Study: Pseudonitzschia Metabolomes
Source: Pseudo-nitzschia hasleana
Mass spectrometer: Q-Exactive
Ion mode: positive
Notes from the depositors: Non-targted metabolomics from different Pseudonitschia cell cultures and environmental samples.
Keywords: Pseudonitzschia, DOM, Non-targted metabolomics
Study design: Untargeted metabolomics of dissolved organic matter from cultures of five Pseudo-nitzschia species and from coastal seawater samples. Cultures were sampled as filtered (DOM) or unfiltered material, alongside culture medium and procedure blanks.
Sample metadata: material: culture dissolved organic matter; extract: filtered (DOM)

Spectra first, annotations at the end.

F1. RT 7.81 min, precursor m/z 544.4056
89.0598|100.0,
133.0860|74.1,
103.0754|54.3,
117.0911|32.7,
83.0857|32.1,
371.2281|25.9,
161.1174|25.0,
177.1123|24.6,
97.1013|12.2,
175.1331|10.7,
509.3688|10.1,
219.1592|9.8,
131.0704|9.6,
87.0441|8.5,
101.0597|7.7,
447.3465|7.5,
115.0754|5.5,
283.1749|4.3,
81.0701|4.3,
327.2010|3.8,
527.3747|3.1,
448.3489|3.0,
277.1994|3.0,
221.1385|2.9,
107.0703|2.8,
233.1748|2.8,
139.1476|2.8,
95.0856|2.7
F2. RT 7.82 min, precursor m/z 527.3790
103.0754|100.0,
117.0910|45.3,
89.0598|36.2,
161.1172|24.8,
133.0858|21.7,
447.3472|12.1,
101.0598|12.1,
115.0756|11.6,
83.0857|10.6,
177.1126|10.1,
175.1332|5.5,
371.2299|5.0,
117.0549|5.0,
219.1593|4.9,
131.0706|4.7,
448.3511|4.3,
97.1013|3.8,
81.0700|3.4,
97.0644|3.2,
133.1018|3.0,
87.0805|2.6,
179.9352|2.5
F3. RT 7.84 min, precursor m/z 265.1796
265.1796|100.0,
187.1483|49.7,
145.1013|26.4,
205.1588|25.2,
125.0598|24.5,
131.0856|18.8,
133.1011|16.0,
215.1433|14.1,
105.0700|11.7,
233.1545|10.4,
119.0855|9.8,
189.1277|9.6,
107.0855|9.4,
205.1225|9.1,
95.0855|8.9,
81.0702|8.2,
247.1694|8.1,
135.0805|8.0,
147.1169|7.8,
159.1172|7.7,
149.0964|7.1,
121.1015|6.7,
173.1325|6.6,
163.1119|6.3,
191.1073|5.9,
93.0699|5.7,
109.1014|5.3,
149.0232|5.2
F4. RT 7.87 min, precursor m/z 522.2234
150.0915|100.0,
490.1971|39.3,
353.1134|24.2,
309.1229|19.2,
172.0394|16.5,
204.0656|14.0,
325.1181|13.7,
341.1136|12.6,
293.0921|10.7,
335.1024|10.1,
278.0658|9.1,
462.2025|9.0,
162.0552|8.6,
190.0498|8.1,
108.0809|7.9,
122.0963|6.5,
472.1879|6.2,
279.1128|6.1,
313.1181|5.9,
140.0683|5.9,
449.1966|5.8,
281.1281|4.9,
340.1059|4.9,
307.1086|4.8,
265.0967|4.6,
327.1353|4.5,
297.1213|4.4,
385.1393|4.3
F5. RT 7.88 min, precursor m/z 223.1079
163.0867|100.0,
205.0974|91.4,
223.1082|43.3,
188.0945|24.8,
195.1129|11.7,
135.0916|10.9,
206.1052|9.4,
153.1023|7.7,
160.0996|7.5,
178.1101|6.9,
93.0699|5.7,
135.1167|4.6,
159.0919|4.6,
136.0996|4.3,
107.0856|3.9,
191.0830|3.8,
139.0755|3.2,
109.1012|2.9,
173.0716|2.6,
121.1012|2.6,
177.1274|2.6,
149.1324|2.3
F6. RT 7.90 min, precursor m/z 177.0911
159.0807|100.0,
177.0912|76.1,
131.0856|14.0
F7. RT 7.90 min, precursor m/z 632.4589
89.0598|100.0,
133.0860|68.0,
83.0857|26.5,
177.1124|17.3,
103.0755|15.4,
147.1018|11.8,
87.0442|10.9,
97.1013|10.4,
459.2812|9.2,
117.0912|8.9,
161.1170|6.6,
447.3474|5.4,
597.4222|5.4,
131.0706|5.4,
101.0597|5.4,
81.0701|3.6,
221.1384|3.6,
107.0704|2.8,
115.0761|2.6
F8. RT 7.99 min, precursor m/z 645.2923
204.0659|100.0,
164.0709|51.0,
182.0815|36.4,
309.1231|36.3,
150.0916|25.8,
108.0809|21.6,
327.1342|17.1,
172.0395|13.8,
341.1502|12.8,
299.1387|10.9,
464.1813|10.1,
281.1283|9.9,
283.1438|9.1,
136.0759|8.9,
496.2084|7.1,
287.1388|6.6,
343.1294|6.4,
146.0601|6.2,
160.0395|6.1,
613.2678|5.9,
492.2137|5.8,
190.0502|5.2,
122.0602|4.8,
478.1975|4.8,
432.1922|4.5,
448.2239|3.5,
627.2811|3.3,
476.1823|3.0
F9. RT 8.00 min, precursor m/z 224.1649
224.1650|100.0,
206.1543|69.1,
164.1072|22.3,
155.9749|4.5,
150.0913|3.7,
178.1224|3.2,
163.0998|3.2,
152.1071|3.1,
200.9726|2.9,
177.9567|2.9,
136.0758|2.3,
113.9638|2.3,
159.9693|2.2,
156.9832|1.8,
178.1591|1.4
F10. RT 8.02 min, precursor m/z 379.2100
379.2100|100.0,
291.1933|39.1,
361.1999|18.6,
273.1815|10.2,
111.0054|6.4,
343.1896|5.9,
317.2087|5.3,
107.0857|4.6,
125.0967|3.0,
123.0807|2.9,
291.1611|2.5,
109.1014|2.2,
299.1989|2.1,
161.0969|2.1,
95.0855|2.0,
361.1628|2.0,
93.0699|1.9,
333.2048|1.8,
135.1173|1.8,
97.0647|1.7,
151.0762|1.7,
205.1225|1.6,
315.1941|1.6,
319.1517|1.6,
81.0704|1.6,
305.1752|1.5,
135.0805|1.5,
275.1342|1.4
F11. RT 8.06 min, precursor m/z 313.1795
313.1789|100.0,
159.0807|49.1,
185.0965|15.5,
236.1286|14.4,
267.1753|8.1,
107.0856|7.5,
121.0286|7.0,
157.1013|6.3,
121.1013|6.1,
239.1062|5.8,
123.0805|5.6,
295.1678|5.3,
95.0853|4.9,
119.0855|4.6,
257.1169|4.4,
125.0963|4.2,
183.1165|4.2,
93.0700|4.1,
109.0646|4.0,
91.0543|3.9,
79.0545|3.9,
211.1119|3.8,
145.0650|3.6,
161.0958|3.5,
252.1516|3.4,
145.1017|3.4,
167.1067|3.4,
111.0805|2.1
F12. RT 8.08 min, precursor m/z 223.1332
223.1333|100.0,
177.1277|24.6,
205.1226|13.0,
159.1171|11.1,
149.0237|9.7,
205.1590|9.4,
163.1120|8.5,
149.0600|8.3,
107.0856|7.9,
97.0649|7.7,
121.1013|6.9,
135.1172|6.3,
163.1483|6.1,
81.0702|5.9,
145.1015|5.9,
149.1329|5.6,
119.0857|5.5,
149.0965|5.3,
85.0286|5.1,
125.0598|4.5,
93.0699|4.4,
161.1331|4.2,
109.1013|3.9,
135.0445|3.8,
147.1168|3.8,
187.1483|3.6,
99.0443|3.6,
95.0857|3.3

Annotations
F1 (544.4056): Ion C26H58NO10+, likely [M+NH4]+ of C26H54O10; structure open. Likely class: Organooxygen compounds. Estimated probability 0.98.
Peak assignments: 81.0701 = C6H9+; 83.0857 = C6H11+; 87.0441 = C4H7O2+; 89.0598 = C4H9O2+; 97.1013 = C7H13+; 101.0597 = C5H9O2+; 103.0754 = C5H11O2+; 115.0754 = C6H11O2+; 117.0911 = C6H13O2+; 131.0704 = C6H11O3+; 133.0860 = C6H13O3+; 161.1174 = C8H17O3+; 175.1331 = C9H19O3+; 177.1123 = C8H17O4+; 219.1592 = C11H23O4+; 283.1749 = C12H27O7+; 371.2281 = C16H35O9+; 509.3688 = C26H53O9+ (loss of H2O + NH3)
Chance of each structure for C26H54O10 [M+NH4]+: OCCCCCCCCCCOCCOCCOCCOCCOCCOCCOCCOCCO (in silico) 0.10; CCCCCCCCC(O)COCCOCCOCCOCCOCCOCCOCCOCCO 0.04; not listed 0.86
F2 (527.3790): Ion C26H55O10+, likely [M+H]+ of C26H54O10; structure open. Estimated probability 0.94.
Peak assignments: 83.0857 = C6H11+; 89.0598 = C4H9O2+; 101.0598 = C5H9O2+; 103.0754 = C5H11O2+; 115.0756 = C6H11O2+; 117.0549 = C5H9O3+; 117.0910 = C6H13O2+; 131.0706 = C6H11O3+; 133.0858 = C6H13O3+; 161.1172 = C8H17O3+; 175.1332 = C9H19O3+; 177.1126 = C8H17O4+; 219.1593 = C11H23O4+
F3 (265.1796): Composition C16H25O3+; not identified further.
Peak assignments: 81.0702 = C6H9+; 93.0699 = C7H9+; 95.0855 = C7H11+; 105.0700 = C8H9+; 107.0855 = C8H11+; 109.1014 = C8H13+; 119.0855 = C9H11+; 121.1015 = C9H13+; 125.0598 = C7H9O2+; 131.0856 = C10H11+; 133.1011 = C10H13+; 135.0805 = C9H11O+; 145.1013 = C11H13+; 147.1169 = C11H15+; 149.0964 = C10H13O+; 159.1172 = C12H15+; 163.1119 = C11H15O+; 173.1325 = C13H17+ (loss of C3H8O3); 187.1483 = C14H19+ (loss of C2H6O3); 189.1277 = C13H17O+ (loss of C3H8O2); 191.1073 = C12H15O2+ (loss of C4H10O); 205.1225 = C13H17O2+ (loss of C3H8O); 205.1588 = C14H21O+ (loss of C2H4O2); 215.1433 = C15H19O+ (loss of CH6O2); 233.1545 = C15H21O2+ (loss of CH4O); 247.1694 = C16H23O2+ (loss of H2O); 265.1796 = C16H25O3+ precursor
F4 (522.2234): Ion C28H32N3O7+, likely [M+H]+ of C28H31N3O7; structure open.
Peak assignments: 108.0809 = C7H10N+; 122.0963 = C8H12N+; 150.0915 = C9H12NO+; 162.0552 = C9H8NO2+; 172.0394 = C10H6NO2+; 190.0498 = C10H8NO3+; 204.0656 = C11H10NO3+; 265.0967 = C16H13N2O2+; 278.0658 = C13H12NO6+; 279.1128 = C17H15N2O2+; 281.1281 = C17H17N2O2+; 293.0921 = C17H13N2O3+; 307.1086 = C18H15N2O3+; 309.1229 = C18H17N2O3+; 313.1181 = C17H17N2O4+; 325.1181 = C18H17N2O4+; 327.1353 = C18H19N2O4+; 335.1024 = C19H15N2O4+; 341.1136 = C18H17N2O5+; 353.1134 = C19H17N2O5+; 385.1393 = C20H21N2O6+; 449.1966 = C27H29O6+ (loss of CH3N3O); 462.2025 = C26H28N3O5+ (loss of C2H4O2); 472.1879 = C27H26N3O5+ (loss of CH6O2); 490.1971 = C27H28N3O6+ (loss of CH4O)
F5 (223.1079): Ion C11H15N2O3+, likely [M+H]+ of C11H14N2O3; structure open. Estimated probability 0.92.
Peak assignments: 93.0699 = C7H9+; 135.0916 = C8H11N2+ (loss of C3H4O3); 135.1167 = C10H15+ (loss of CN2O3); 153.1023 = C8H13N2O+ (loss of C3H2O2); 159.0919 = C10H11N2+ (loss of CH2O2 + H2O); 163.0867 = C9H11N2O+ (loss of C2H4O2); 188.0945 = C11H12N2O+•; 195.1129 = C10H15N2O2+ (loss of CO); 205.0974 = C11H13N2O2+ (loss of H2O); 223.1082 = C11H15N2O3+ precursor
F6 (177.0911): Composition C11H13O2+; not identified further. Estimated probability 1.00.
Peak assignments: 131.0856 = C10H11+ (loss of CH2O2); 159.0807 = C11H11O+ (loss of H2O); 177.0912 = C11H13O2+ precursor
F7 (632.4589): Ion C30H66NO12+, likely [M+NH4]+ of C30H62O12; structure open. Likely class: Organooxygen compounds.
Peak assignments: 83.0857 = C6H11+; 87.0442 = C4H7O2+; 89.0598 = C4H9O2+; 97.1013 = C7H13+; 101.0597 = C5H9O2+; 103.0755 = C5H11O2+; 117.0912 = C6H13O2+; 131.0706 = C6H11O3+; 133.0860 = C6H13O3+; 147.1018 = C7H15O3+; 161.1170 = C8H17O3+; 177.1124 = C8H17O4+; 459.2812 = C20H43O11+; 597.4222 = C30H61O11+ (loss of H2O + NH3)
Chance of each structure for C30H62O12 [M+NH4]+: OCCCCCCCCCCOCCOCCOCCOCCOCCOCCOCCOCCOCCOCCO (in silico) 0.09; CCCCCCCCC(O)COCCOCCOCCOCCOCCOCCOCCOCCOCCOCCO (in silico) 0.05; not listed 0.86
F8 (645.2923): Ion C35H41N4O8+, likely [M+H]+ of C35H40N4O8; structure open. Likely class: Tetrapyrroles and derivatives.
Peak assignments: 108.0809 = C7H10N+; 122.0602 = C7H8NO+; 136.0759 = C8H10NO+; 146.0601 = C9H8NO+; 150.0916 = C9H12NO+; 160.0395 = C9H6NO2+; 164.0709 = C9H10NO2+; 172.0395 = C10H6NO2+; 182.0815 = C9H12NO3+; 190.0502 = C10H8NO3+; 204.0659 = C11H10NO3+; 281.1283 = C17H17N2O2+; 283.1438 = C17H19N2O2+; 287.1388 = C16H19N2O3+; 299.1387 = C17H19N2O3+; 309.1231 = C18H17N2O3+; 327.1342 = C18H19N2O4+; 341.1502 = C19H21N2O4+; 343.1294 = C18H19N2O5+; 432.1922 = C25H26N3O4+; 464.1813 = C25H26N3O6+; 478.1975 = C26H28N3O6+; 492.2137 = C27H30N3O6+; 496.2084 = C26H30N3O7+; 613.2678 = C34H37N4O7+ (loss of CH4O)
Chance of each structure for C35H40N4O8 [M+H]+: CCc1c(Cc2[nH]c3c(c2C)C(=O)C(C(=O)OC)C3c2[nH]c(CC3NC(=O)C(C4CO4)=C3C)c(C)c2CCC(=O)O)[nH]c(C=O)c1C (in silico) 0.13; C=CC1=C(C)C(Cc2[nH]c(C3c4[nH]c(Cc5[nH]c(C=O)c(C)c5CCO)c(C)c4C(=O)C3C(=O)OC)c(CCC(=O)O)c2C)NC1=O 0.09; not listed 0.78
F9 (224.1649): Ion C13H22NO2+, likely [M+H]+ of C13H21NO2; structure open. Estimated probability 0.87.
Peak assignments: 150.0913 = C9H12NO+ (loss of C4H10O); 152.1071 = C9H14NO+ (loss of C4H8O); 164.1072 = C10H14NO+ (loss of C3H8O); 178.1224 = C11H16NO+ (loss of C2H6O); 206.1543 = C13H20NO+ (loss of H2O); 224.1650 = C13H22NO2+ precursor
F10 (379.2100): Ion C19H32NaO6+, likely [M+Na]+ of C19H32O6; structure open. Estimated probability 0.94.
Peak assignments: 81.0704 = C6H9+; 93.0699 = C7H9+; 95.0855 = C7H11+; 97.0647 = C6H9O+; 107.0857 = C8H11+; 109.1014 = C8H13+; 111.0054 = C3H4NaO3+; 123.0807 = C8H11O+; 125.0967 = C8H13O+; 135.1173 = C10H15+; 151.0762 = C9H11O2+; 161.0969 = C11H13O+; 205.1225 = C13H17O2+; 273.1815 = C16H26NaO2+; 291.1933 = C16H28NaO3+ (loss of C3H4O3); 299.1989 = C18H28NaO2+ (loss of CH4O4); 315.1941 = C18H28NaO3+ (loss of CH2O2 + H2O); 317.2087 = C18H30NaO3+ (loss of CH2O3); 319.1517 = C16H24NaO5+ (loss of C3H8O); 333.2048 = C18H30NaO4+ (loss of CH2O2); 361.1999 = C19H30NaO5+ (loss of H2O); 379.2100 = C19H32NaO6+ precursor
F11 (313.1795): Ion formula probably C20H25O3+.
Peak assignments: 79.0545 = C6H7+; 91.0543 = C7H7+; 93.0700 = C7H9+; 95.0853 = C7H11+; 107.0856 = C8H11+; 109.0646 = C7H9O+; 111.0805 = C7H11O+; 119.0855 = C9H11+; 121.0286 = C7H5O2+; 121.1013 = C9H13+; 123.0805 = C8H11O+; 125.0963 = C8H13O+; 145.0650 = C10H9O+; 145.1017 = C11H13+; 157.1013 = C12H13+; 159.0807 = C11H11O+; 161.0958 = C11H13O+; 167.1067 = C10H15O2+; 183.1165 = C14H15+; 185.0965 = C13H13O+; 211.1119 = C15H15O+; 239.1062 = C16H15O2+ (loss of C4H10O); 257.1169 = C16H17O3+ (loss of C4H8); 267.1753 = C19H23O+ (loss of CH2O2); 313.1789 = C20H25O3+ precursor
F12 (223.1332): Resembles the [M+H]+ spectrum of Terrecyclic Acid (C=C1C(=O)CC2C3CCC(C(=O)O)C12CC3(C)C, m/z 249.1485); the precursor differs by -C2H2. Formula C13H18O3, [M+H]+. The formula is firmer than the structure.
Peak assignments: 81.0702 = C6H9+; 93.0699 = C7H9+; 95.0857 = C7H11+; 97.0649 = C6H9O+; 107.0856 = C8H11+; 109.1013 = C8H13+; 119.0857 = C9H11+; 121.1013 = C9H13+; 125.0598 = C7H9O2+ (loss of C6H10O); 135.1172 = C10H15+ (loss of C3H4O3); 145.1015 = C11H13+ (loss of C2H6O3); 147.1168 = C11H15+ (loss of C2H4O3); 149.0600 = C9H9O2+ (loss of C4H10O); 149.0965 = C10H13O+ (loss of C3H6O2); 149.1329 = C11H17+ (loss of C2H2O3); 159.1171 = C12H15+ (loss of CH2O2 + H2O); 161.1331 = C12H17+ (loss of CH2O3); 163.1120 = C11H15O+ (loss of C2H4O2); 177.1277 = C12H17O+ (loss of CH2O2); 205.1226 = C13H17O2+ (loss of H2O); 223.1333 = C13H19O3+ precursor
